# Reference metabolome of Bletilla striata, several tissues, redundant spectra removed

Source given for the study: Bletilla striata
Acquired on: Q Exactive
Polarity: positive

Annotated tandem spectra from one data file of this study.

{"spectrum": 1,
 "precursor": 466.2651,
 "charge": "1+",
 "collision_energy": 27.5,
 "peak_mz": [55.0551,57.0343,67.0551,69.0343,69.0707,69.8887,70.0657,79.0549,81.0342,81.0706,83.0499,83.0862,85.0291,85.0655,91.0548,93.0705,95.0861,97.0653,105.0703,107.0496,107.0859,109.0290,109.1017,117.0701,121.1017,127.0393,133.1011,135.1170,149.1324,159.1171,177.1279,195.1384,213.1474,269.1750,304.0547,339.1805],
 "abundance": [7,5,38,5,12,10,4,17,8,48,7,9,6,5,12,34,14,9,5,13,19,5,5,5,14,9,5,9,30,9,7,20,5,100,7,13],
 "assignment": ["C4H7+","C3H5O+","C5H7+","C4H5O+","C5H9+","","","C6H7+","C5H5O+","C6H9+","C5H7O+","C6H11+","C4H5O2+","C5H9O+","C7H7+","C7H9+","C7H11+","C6H9O+","C8H9+","C7H7O+","C8H11+","C6H5O2+","C8H13+","C9H9+","C9H13+","C6H7O3+","C10H13+","C10H15+","C11H17+","C12H15+","C12H17O+","C12H19O2+","","C15H25O4+","","C18H27O6+"]}
-> Likely formula C21H36O10 ([M+NH4]+, ion C21H40NO10+).

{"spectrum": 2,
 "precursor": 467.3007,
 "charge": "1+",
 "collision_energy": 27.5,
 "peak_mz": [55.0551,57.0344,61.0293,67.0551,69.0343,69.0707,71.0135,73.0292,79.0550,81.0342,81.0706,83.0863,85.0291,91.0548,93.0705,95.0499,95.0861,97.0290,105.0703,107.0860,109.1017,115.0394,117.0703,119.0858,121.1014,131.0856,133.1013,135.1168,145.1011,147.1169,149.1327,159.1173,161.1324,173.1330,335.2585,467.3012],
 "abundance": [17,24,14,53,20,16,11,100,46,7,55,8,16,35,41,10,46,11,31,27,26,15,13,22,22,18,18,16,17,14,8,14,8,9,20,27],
 "assignment": ["C4H7+","C3H5O+","C2H5O2+","C5H7+","C4H5O+","C5H9+","C3H3O2+","C3H5O2+","C6H7+","C5H5O+","C6H9+","C6H11+","C4H5O2+","C7H7+","C7H9+","C6H7O+","C7H11+","C5H5O2+","C8H9+","C8H11+","C8H13+","C5H7O3+","C9H9+","C9H11+","C9H13+","C10H11+","C10H13+","C10H15+","C11H13+","C11H15+","C11H17+","C12H15+","C12H17+","C13H17+","C21H35O3+","C26H43O7+ precursor"]}
-> Composition C26H43O7+; not identified further.

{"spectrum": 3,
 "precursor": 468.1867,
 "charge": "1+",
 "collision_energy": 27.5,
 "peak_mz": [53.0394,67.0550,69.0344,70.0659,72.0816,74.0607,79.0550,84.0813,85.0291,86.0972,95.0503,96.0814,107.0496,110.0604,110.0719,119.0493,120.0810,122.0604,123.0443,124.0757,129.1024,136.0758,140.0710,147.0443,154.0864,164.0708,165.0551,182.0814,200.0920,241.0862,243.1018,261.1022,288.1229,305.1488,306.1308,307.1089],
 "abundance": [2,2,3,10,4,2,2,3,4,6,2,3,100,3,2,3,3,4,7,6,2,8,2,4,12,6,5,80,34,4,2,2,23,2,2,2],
 "assignment": ["","","","C4H8N+","","","","","","C5H12N+","","","C7H7O+","","","","","","C7H7O2+","C7H10NO+","","C8H10NO+","","C9H7O2+","C8H12NO2+","C9H10NO2+","C9H9O3+","C9H12NO3+","C9H14NO4+","C15H13O3+","","","","","",""]}
-> Likely formula C22H29NO10 ([M+H]+, ion C22H30NO10+).

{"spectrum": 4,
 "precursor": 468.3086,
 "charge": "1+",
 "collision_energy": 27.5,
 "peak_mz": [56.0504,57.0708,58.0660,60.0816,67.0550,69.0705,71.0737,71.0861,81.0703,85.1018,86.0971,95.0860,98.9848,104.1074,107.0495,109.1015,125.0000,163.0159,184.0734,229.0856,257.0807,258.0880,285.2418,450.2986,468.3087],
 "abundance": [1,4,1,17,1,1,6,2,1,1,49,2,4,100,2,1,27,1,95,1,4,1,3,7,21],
 "assignment": ["","","","C3H10N+","","","","","","","C5H12N+","","","C5H14NO+","","","C2H6O4P+","","C5H15NO4P+","","","","","C22H45NO6P+","C22H47NO7P+ precursor"]}
-> Fragments are those of a lysophosphatidylcholine. Mass fits LPC 14:0, C22H46NO7P, as [M+H]+. Branching and the place of the chain on the backbone are not determined.

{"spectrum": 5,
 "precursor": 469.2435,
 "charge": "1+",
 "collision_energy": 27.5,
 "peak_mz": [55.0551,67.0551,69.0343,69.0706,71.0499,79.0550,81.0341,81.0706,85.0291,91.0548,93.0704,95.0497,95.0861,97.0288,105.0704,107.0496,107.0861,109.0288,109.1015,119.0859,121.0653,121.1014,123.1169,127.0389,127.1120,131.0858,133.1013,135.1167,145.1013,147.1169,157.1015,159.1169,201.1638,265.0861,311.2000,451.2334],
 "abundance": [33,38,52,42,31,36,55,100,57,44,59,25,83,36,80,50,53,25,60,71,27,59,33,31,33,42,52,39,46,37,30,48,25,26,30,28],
 "assignment": ["C4H7+","C5H7+","C4H5O+","C5H9+","C4H7O+","C6H7+","C5H5O+","C6H9+","C4H5O2+","C7H7+","C7H9+","C6H7O+","C7H11+","C5H5O2+","C8H9+","C7H7O+","C8H11+","C6H5O2+","C8H13+","C9H11+","C8H9O+","C9H13+","C9H15+","C6H7O3+","C8H15O+","C10H11+","C10H13+","C10H15+","C11H13+","C11H15+","C12H13+","C12H15+","C15H21+","","","C24H35O8+"]}
-> Best ion formula, uncertain: C24H37O9+.
